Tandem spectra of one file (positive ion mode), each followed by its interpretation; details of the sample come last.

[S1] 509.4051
- 57.0704 = 291 C4H9+
- 71.0859 = 342 C5H11+
- 73.0650 = 59 C4H9O+
- 85.1014 = 168 C6H13+
- 87.0442 = 57 C4H7O2+
- 89.0598 = 999
- 97.1013 = 41 C7H13+
- 117.0911 = 42 C6H13O2+
- 133.0860 = 371
- 149.0596 = 61 C9H9O2+
- 177.1121 = 86
Annotation: Composition C27H57O8+; not identified further. Class: Organooxygen compounds. Confidence 1.00. Observed at 6.1 min.

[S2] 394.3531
- 57.0704 = 230 C4H9+
- 71.0859 = 244 C5H11+
- 85.1013 = 160 C6H13+
- 89.0599 = 999
- 107.0706 = 64 C4H11O3+
- 133.0860 = 351
- 151.0966 = 69 C6H15O4+
- 177.1125 = 83
- 195.1229 = 338 C8H19O5+
- 271.2629 = 49
- 377.3271 = 278 C21H45O5+ loss of NH3
- 394.3536 = 72 C21H48NO5+ precursor
Annotation: C21H48NO5+; most likely C21H44O5 as [M+NH4]+. No structure assigned. Class: Organooxygen compounds. Confidence 0.98. Observed at 6.2 min.
Possible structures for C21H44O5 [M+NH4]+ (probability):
  2-[2-[2-(2-tridecoxyethoxy)ethoxy]ethoxy]ethanol, CCCCCCCCCCCCCOCCOCCOCCOCCO, p=0.30
  2-[2-[2-[2-(11-methyldodecoxy)ethoxy]ethoxy]ethoxy]ethanol, CC(C)CCCCCCCCCCOCCOCCOCCOCCO, p=0.05
  not listed, p=0.65

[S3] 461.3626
- 57.0704 = 75 C4H9+
- 69.0338 = 111 C4H5O+
- 69.0703 = 84 C5H9+
- 71.0494 = 51 C4H7O+
- 71.0859 = 49 C5H11+
- 81.0701 = 87 C6H9+
- 83.0857 = 58 C6H11+
- 93.0699 = 46 C7H9+
- 95.0857 = 84 C7H11+
- 107.0854 = 69 C8H11+
- 109.0650 = 84 C7H9O+
- 109.1012 = 74 C8H13+
- 111.1170 = 42 C8H15+
- 135.1169 = 48 C10H15+
- 153.0912 = 999 C9H13O2+
- 179.1068 = 59 C11H15O2+
- 415.3605 = 214
- 443.3531 = 84 C29H47O3+ loss of H2O
Annotation: Composition C29H49O4+; not identified further. Confidence 0.99. Observed at 6.3 min.

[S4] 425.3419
- 57.0704 = 629 C4H9+
- 69.0703 = 371 C5H9+
- 71.0859 = 606 C5H11+
- 81.0701 = 336 C6H9+
- 85.1014 = 486 C6H13+
- 95.0856 = 360 C7H11+
- 143.0857 = 261 C11H11+
- 145.1011 = 272 C11H13+
- 157.1014 = 316 C12H13+
- 183.1170 = 364 C14H15+
- 185.1329 = 482 C14H17+
- 197.1330 = 292 C15H17+
- 199.1484 = 437 C15H19+
- 213.1633 = 299 C16H21+
- 239.1795 = 517 C18H23+
- 285.1855 = 453 C19H25O2+
- 379.3363 = 657 C28H43+ loss of CH2O2
- 425.3424 = 999 C29H45O2+ precursor
Annotation: Composition C29H45O2+; not identified further. Confidence 0.93. Observed at 6.4 min.

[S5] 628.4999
- 57.0704 = 279 C4H9+
- 71.0859 = 264 C5H11+
- 73.0652 = 73 C4H9O+
- 83.0856 = 48 C6H11+
- 85.1014 = 164 C6H13+
- 87.0442 = 52 C4H7O2+
- 89.0599 = 999 C4H9O2+
- 97.1012 = 50 C7H13+
- 117.0909 = 56 C6H13O2+
- 133.0860 = 478 C6H13O3+
- 177.1124 = 133 C8H17O4+
Annotation: Level 3: related to the [M+NH4]+ ion of Polidocanol, CCCCCCCCCCCCOCCOCCOCCOCCOCCOCCOCCOCCOCCO, with +C2H4 (+28.0313 Da). (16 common, 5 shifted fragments) Formula C32H66O10, [M+NH4]+. Probably C2H4 more (chain two carbons longer, or two methyls); the site is not known. Observed at 6.4 min.

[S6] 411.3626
- 57.0704 = 47 C4H9+
- 69.0702 = 67 C5H9+
- 71.0859 = 54 C5H11+
- 81.0701 = 224 C6H9+
- 93.0700 = 34 C7H9+
- 95.0856 = 66 C7H11+
- 107.0491 = 51 C7H7O+
- 107.0854 = 41 C8H11+
- 109.1013 = 37 C8H13+
- 133.1008 = 32 C10H13+
- 135.1170 = 48 C10H15+
- 145.1010 = 37 C11H13+
- 157.1010 = 92 C12H13+
- 159.1170 = 41 C12H15+
- 175.1123 = 35 C12H15O+
- 211.1487 = 37 C16H19+
- 393.3525 = 159 C29H45+ loss of H2O
- 411.3628 = 999 C29H47O+ precursor
Annotation: Composition C29H47O+; not identified further. Class: Steroids and steroid derivatives. Confidence 1.00. Observed at 6.4 min.

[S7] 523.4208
- 57.0704 = 257 C4H9+
- 69.0703 = 46 C5H9+
- 71.0859 = 255 C5H11+
- 73.0651 = 77 C4H9O+
- 83.0858 = 44 C6H11+
- 85.1013 = 185 C6H13+
- 87.0442 = 49 C4H7O2+
- 89.0599 = 999
- 97.1012 = 41 C7H13+
- 133.0860 = 409
- 177.1125 = 107
Annotation: Composition C28H59O8+; not identified further. Class: Organooxygen compounds. Confidence 0.99. Observed at 6.4 min.

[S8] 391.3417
- 57.0704 = 295 C4H9+
- 71.0859 = 291 C5H11+
- 85.1014 = 175 C6H13+
- 89.0598 = 999
- 107.0703 = 81 C4H11O3+
- 133.0859 = 342
- 149.0238 = 46
- 151.0968 = 45 C6H15O4+
- 177.1123 = 52
- 195.1230 = 196 C8H19O5+
Annotation: Composition C22H47O5+; not identified further. Class: Organooxygen compounds. Confidence 1.00. Observed at 6.5 min.

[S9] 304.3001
- 57.0703 = 24 C4H9+
- 58.0711 = 17
- 59.0896 = 14
- 80.0497 = 227 C5H6N+
- 304.3001 = 999 C21H38N+ precursor
Annotation: Composition C21H38N+; not identified further. Class: Pyridines and derivatives. Confidence 1.00. Observed at 6.6 min.

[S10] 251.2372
- 55.0548 = 220 C4H7+
- 57.0703 = 170 C4H9+
- 67.0547 = 163 C5H7+
- 69.0704 = 450 C5H9+
- 71.0859 = 137 C5H11+
- 81.0701 = 395 C6H9+
- 83.0857 = 384 C6H11+
- 93.0699 = 186 C7H9+
- 95.0855 = 524 C7H11+
- 97.1014 = 344 C7H13+
- 107.0857 = 177 C8H11+
- 109.1013 = 194 C8H13+
- 121.1012 = 223 C9H13+
- 123.1165 = 126 C9H15+
- 135.1169 = 289 C10H15+
- 149.1330 = 219 C11H17+
- 233.2270 = 505 C17H29+ loss of H2O
- 251.2368 = 999 C17H31O+ precursor
Annotation: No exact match. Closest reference: FA 18:1 ([M+H-H2O]+ 265.2526), shifted by -14.0157 (-CH2). (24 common, 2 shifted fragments) Ion formula C17H31O+. Observed at 6.6 min.

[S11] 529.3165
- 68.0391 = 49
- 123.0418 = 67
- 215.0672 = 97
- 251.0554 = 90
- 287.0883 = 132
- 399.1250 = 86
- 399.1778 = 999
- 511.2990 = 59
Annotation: Unknown. Observed at 6.6 min.

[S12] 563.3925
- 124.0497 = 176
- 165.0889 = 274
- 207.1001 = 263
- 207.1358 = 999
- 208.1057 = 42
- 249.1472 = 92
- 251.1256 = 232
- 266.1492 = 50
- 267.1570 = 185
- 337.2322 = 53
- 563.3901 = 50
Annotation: Unassigned. Observed at 6.7 min.

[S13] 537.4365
- 57.0705 = 333 C4H9+
- 69.0703 = 43 C5H9+
- 71.0859 = 274 C5H11+
- 73.0651 = 45 C4H9O+
- 85.1014 = 149 C6H13+
- 89.0598 = 999
- 97.1012 = 40 C7H13+
- 107.0705 = 41 C4H11O3+
- 111.1172 = 40 C8H15+
- 117.0904 = 43 C6H13O2+
- 133.0860 = 447
- 177.1125 = 60
- 207.1360 = 89
- 251.1242 = 41
- 286.7200 = 42
Annotation: C29H61O8+; most likely C29H60O8 as [M+H]+. No structure assigned. Class: Organooxygen compounds. Confidence 0.97. Observed at 6.7 min.
Possible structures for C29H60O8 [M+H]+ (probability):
  CCCCCCCCCCCCCCCOCCOCCOCCOCCOCCOCCOCCO, p=0.47
  CC(C)CCCC(C)CCCC(C)CCOCCOCCOCCOCCOCCOCCOCCO, p=0.04
  not listed, p=0.49

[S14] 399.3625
- 57.0704 = 250 C4H9+
- 69.0703 = 201 C5H9+
- 81.0701 = 210 C6H9+
- 83.0859 = 163 C6H11+
- 95.0857 = 408 C7H11+
- 107.0855 = 171 C8H11+
- 109.1016 = 221 C8H13+
- 121.1012 = 186 C9H13+
- 133.1013 = 227 C10H13+
- 135.1169 = 208 C10H15+
- 147.1166 = 236 C11H15+
- 159.1171 = 391 C12H15+
- 161.1326 = 194 C12H17+
- 173.1328 = 216 C13H17+
- 213.1639 = 167 C16H21+
- 296.2943 = 256
- 381.3520 = 710 C28H45+ loss of H2O
- 399.3643 = 999 C28H47O+ precursor
Annotation: Composition C28H47O+; not identified further. Class: Steroids and steroid derivatives. Confidence 1.00. Observed at 6.7 min.

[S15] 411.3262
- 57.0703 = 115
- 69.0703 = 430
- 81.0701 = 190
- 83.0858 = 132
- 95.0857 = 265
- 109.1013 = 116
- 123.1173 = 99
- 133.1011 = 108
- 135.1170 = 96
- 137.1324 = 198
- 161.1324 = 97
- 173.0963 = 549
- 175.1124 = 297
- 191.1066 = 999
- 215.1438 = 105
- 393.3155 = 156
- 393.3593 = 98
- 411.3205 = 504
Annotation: Not annotated. Observed at 6.8 min.

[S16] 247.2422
- 57.0704 = 62 C4H9+
- 67.0548 = 152 C5H7+
- 69.0704 = 92 C5H9+
- 79.0545 = 104 C6H7+
- 81.0701 = 203 C6H9+
- 83.0857 = 100 C6H11+
- 93.0700 = 248 C7H9+
- 95.0856 = 289 C7H11+
- 107.0857 = 247 C8H11+
- 109.1013 = 185 C8H13+
- 121.1013 = 439 C9H13+
- 124.0871 = 108
- 135.1169 = 455 C10H15+
- 149.1327 = 303 C11H17+ loss of C7H14
- 163.1487 = 167 C12H19+ loss of C6H12
- 177.1642 = 171 C13H21+ loss of C5H10
- 191.1789 = 98 C14H23+ loss of C4H8
- 247.2427 = 999 C18H31+ precursor
Annotation: Composition C18H31+; not identified further. Confidence 1.00. Observed at 6.8 min.

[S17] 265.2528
- 55.0548 = 179 C4H7+
- 57.0704 = 205 C4H9+
- 67.0547 = 246 C5H7+
- 69.0703 = 506 C5H9+
- 81.0701 = 398 C6H9+
- 83.0858 = 450 C6H11+
- 93.0700 = 183 C7H9+
- 95.0856 = 547 C7H11+
- 97.1012 = 358 C7H13+
- 107.0857 = 149 C8H11+
- 109.1014 = 357 C8H13+
- 111.1166 = 206 C8H15+
- 121.1012 = 350 C9H13+
- 135.1170 = 307 C10H15+
- 149.1329 = 243 C11H17+
- 163.1480 = 133 C12H19+
- 247.2422 = 430 C18H31+ loss of H2O
- 265.2525 = 999 C18H33O+ precursor
Annotation: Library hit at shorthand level: FA 18:1 | C18H34O2 | [M+H-H2O]+. Compound class: fatty acid. Observed at 6.8 min.

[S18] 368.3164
- 59.9031 = 58
- 60.0449 = 166 C2H6NO+
- 69.0704 = 95 C5H9+
- 81.0701 = 138 C6H9+
- 83.0856 = 99 C6H11+
- 95.0855 = 78 C7H11+
- 109.1009 = 127 C8H13+
- 142.1587 = 87 C9H20N+
- 147.1174 = 86 C11H15+
- 150.8336 = 65
- 222.7984 = 70
- 280.2636 = 301 C18H34NO+ loss of C4H8O2
- 322.2716 = 105
- 326.3061 = 999 C20H40NO2+ loss of C2H2O
- 368.3160 = 952 C22H42NO3+ precursor
Annotation: Ion formula probably C22H42NO3+. Confidence 0.72. Observed at 6.9 min.

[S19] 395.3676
- 71.0859 = 135 C5H11+
- 81.0701 = 228 C6H9+
- 95.0857 = 227 C7H11+
- 97.1012 = 119 C7H13+
- 105.0701 = 270 C8H9+
- 107.0857 = 145 C8H11+
- 109.1014 = 159 C8H13+
- 119.0857 = 119 C9H11+
- 131.0855 = 127 C10H11+
- 133.1012 = 187 C10H13+
- 145.1013 = 194 C11H13+
- 147.1167 = 138 C11H15+
- 159.1172 = 356 C12H15+
- 161.1328 = 130 C12H17+
- 173.1330 = 184 C13H17+
- 213.1640 = 155 C16H21+
- 255.2116 = 124 C19H27+
- 395.3679 = 999 C29H47+ precursor
Annotation: Composition C29H47+; not identified further. Class: Steroids and steroid derivatives. Confidence 0.99. Observed at 7.0 min.

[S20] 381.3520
- 57.0704 = 112 C4H9+
- 69.0704 = 137 C5H9+
- 71.0860 = 139 C5H11+
- 81.0702 = 368 C6H9+
- 83.0857 = 126 C6H11+
- 95.0857 = 229 C7H11+
- 97.1011 = 154 C7H13+
- 105.0699 = 148 C8H9+
- 107.0856 = 141 C8H11+
- 109.1014 = 171 C8H13+
- 131.0854 = 118 C10H11+
- 133.1016 = 296 C10H13+
- 145.1011 = 434 C11H13+
- 147.1171 = 216 C11H15+
- 159.1170 = 421 C12H15+
- 161.1325 = 110 C12H17+
- 173.1331 = 152 C13H17+
- 381.3524 = 999 C28H45+ precursor
Annotation: Composition C28H45+; not identified further. Class: Steroids and steroid derivatives. Confidence 0.97. Observed at 7.1 min.

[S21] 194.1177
- 58.0657 = 141 C3H8N+
- 135.0441 = 437 C8H7O2+ loss of C3H9N
- 135.0913 = 41
- 152.1179 = 20
- 194.1173 = 999 C11H16NO2+ precursor
Annotation: C11H16NO2+; most likely C11H15NO2 as [M+H]+. No structure assigned. Confidence 0.93. Observed at 7.2 min.
Possible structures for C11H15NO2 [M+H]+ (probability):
  1,3-Benzodioxolylbutanamine, CCC(N)Cc1ccc2c(c1)OCO2, p=0.10
  3-[[ethyl(methyl)amino]methyl]benzoic acid, CCN(C)Cc1cccc(C(=O)O)c1, p=0.03
  CNC(C)Cc1cccc(C(=O)O)c1 (in silico), p=0.03
  not listed, p=0.84

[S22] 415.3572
- 60.0448 = 80
- 69.0702 = 47 C5H9+
- 71.0858 = 41 C5H11+
- 81.0701 = 139 C6H9+
- 83.0857 = 50 C6H11+
- 95.0857 = 124 C7H11+
- 97.1012 = 73 C7H13+
- 109.1012 = 97 C8H13+
- 123.1168 = 41 C9H15+
- 147.1169 = 34 C11H15+
- 157.1013 = 46 C12H13+
- 159.1169 = 41 C12H15+
- 163.1116 = 35 C11H15O+
- 175.1115 = 85 C12H15O+
- 379.3370 = 63 C28H43+ loss of 2 H2O
- 397.3472 = 112 C28H45O+ loss of H2O
- 397.4234 = 100
- 415.3575 = 999 C28H47O2+ precursor
Annotation: C28H47O2+; most likely C28H46O2 as [M+H]+. No structure assigned. Class: Steroids and steroid derivatives. Confidence 0.91. Observed at 7.3 min.
Possible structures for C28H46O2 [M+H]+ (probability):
  7-Ketocampesterol, CC(C)C(C)CCC(C)C1CCC2C3C(=O)C=C4CC(O)CCC4(C)C3CCC12C, p=0.09
  CC(C)C(C)CCC(C)C1CCC2C3C(C=O)=C4CC(O)CCC4(C)C3CCC12C, p=0.08
  CCC(CCCC1CCC2C3C(=O)C=C4CC(O)CCC4(C)C3CCC12C)C(C)C, p=0.05
  CC(CCCC(C)(C)C)C1CCC2C3C(=O)C=C4CC(O)CCC4(C)C3CCC12C, p=0.04
  not listed, p=0.74

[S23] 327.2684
- 81.0703 = 248 C6H9+
- 93.0698 = 211 C7H9+
- 95.0857 = 351 C7H11+
- 107.0857 = 598 C8H11+
- 109.1013 = 840 C8H13+
- 119.0857 = 306 C9H11+
- 121.1012 = 778 C9H13+
- 123.1172 = 303 C9H15+
- 133.1011 = 347 C10H13+
- 135.1172 = 255 C10H15+
- 145.1013 = 180 C11H13+
- 147.1167 = 224 C11H15+
- 149.1327 = 188 C11H17+
- 175.1481 = 318 C13H19+
- 187.1484 = 183 C14H19+
- 205.1590 = 442 C14H21O+
- 219.1744 = 186 C15H23O+
- 327.2688 = 999 C23H35O+ precursor
Annotation: Composition C23H35O+; not identified further. Confidence 0.99. Observed at 7.3 min.

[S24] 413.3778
- 69.0702 = 244 C5H9+
- 71.0859 = 187 C5H11+
- 81.0701 = 301 C6H9+
- 95.0857 = 330 C7H11+
- 107.0857 = 194 C8H11+
- 109.1013 = 212 C8H13+
- 133.1013 = 234 C10H13+
- 145.1013 = 250 C11H13+
- 147.1170 = 300 C11H15+
- 159.1170 = 738 C12H15+
- 161.1327 = 469 C12H17+
- 173.1326 = 315 C13H17+
- 177.1274 = 236 C12H17O+
- 199.1483 = 193 C15H19+
- 213.1640 = 218 C16H21+
- 255.2110 = 241 C19H27+
- 395.3676 = 999 C29H47+ loss of H2O
- 413.3784 = 719 C29H49O+ precursor
Annotation: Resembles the [M+H-H2O]+ spectrum of 7alpha-Hydroxycholesterol (CC(C)CCCC(C)C1CCC2C3C(O)C=C4CC(O)CCC4(C)C3CCC12C, m/z 385.3465); the precursor differs by +C2H4. (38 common, 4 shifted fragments) Ion formula C29H49O+. Observed at 7.3 min.

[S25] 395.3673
- 57.0704 = 144 C4H9+
- 69.0703 = 164 C5H9+
- 71.0859 = 130 C5H11+
- 81.0702 = 354 C6H9+
- 83.0857 = 110 C6H11+
- 85.1013 = 120 C6H13+
- 95.0856 = 263 C7H11+
- 97.1013 = 114 C7H13+
- 105.0701 = 151 C8H9+
- 107.0857 = 157 C8H11+
- 109.1013 = 138 C8H13+
- 133.1013 = 273 C10H13+
- 145.1013 = 470 C11H13+
- 147.1169 = 277 C11H15+
- 159.1171 = 431 C12H15+
- 161.1330 = 130 C12H17+
- 173.1327 = 189 C13H17+
- 395.3677 = 999 C29H47+ precursor
Annotation: Composition C29H47+; not identified further. Class: Steroids and steroid derivatives. Confidence 0.99. Observed at 7.4 min.

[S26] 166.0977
- 115.9642 = 46
- 124.0871 = 999 C6H10N3+ loss of C2H2O
- 125.0711 = 81 C6H9N2O+ loss of C2H3N
- 125.0823 = 110
- 166.0974 = 379 C8H12N3O+ precursor
Annotation: C8H12N3O+; most likely C8H11N3O as [M+H]+. No structure assigned. Class: Organonitrogen compounds. Confidence 0.96. Observed at 10.2 min.
Possible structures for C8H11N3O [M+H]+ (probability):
  N-(4,6-dimethylpyrimidin-2-yl)acetamide, CC(=O)Nc1nc(C)cc(C)n1, p=0.05
  N-(2,5-dimethylpyrimidin-4-yl)acetamide, CC(=O)Nc1nc(C)ncc1C (in silico), p=0.05
  not listed, p=0.90

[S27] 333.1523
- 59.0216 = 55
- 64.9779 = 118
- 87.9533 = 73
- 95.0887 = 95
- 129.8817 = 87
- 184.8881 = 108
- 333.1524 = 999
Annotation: No annotation. Observed at 10.2 min.

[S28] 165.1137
- 59.0609 = 29 C2H7N2+
- 66.0342 = 36 C4H4N+ loss of C4H9N3
- 83.0606 = 559 C4H7N2+ loss of C4H6N2
- 107.0605 = 243 C6H7N2+ loss of C2H6N2
- 124.0871 = 176 C6H10N3+ loss of C2H3N
- 148.0870 = 721 C8H10N3+ loss of NH3
- 165.1138 = 999 C8H13N4+ precursor
Annotation: Composition C8H13N4+; not identified further. Confidence 1.00. Observed at 10.2 min.

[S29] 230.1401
- 82.0655 = 11 C5H8N+
- 107.0608 = 13 C6H7N2+
- 124.0870 = 22 C6H10N3+
- 148.0870 = 208 C8H10N3+ loss of C4H6N2
- 172.0870 = 25 C10H10N3+ loss of C2H6N2
- 189.1138 = 155 C10H13N4+ loss of C2H3N
- 213.1142 = 26 C12H13N4+ loss of NH3
- 230.1409 = 999 C12H16N5+ precursor
Annotation: Composition C12H16N5+; not identified further. Class: Diazines. Confidence 1.00. Observed at 10.2 min.

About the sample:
Sample origin: Homo sapiens
Instrument: Q Exactive
Material: skin swab
Clinical group: Staphylococcus aureus device infection
Treatment: bacteriophage therapy with antibiotics
Time: day 3
Extract: ethanol-water (1:1)
Method: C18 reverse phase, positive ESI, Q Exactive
Project: Bacteriophage
Keywords: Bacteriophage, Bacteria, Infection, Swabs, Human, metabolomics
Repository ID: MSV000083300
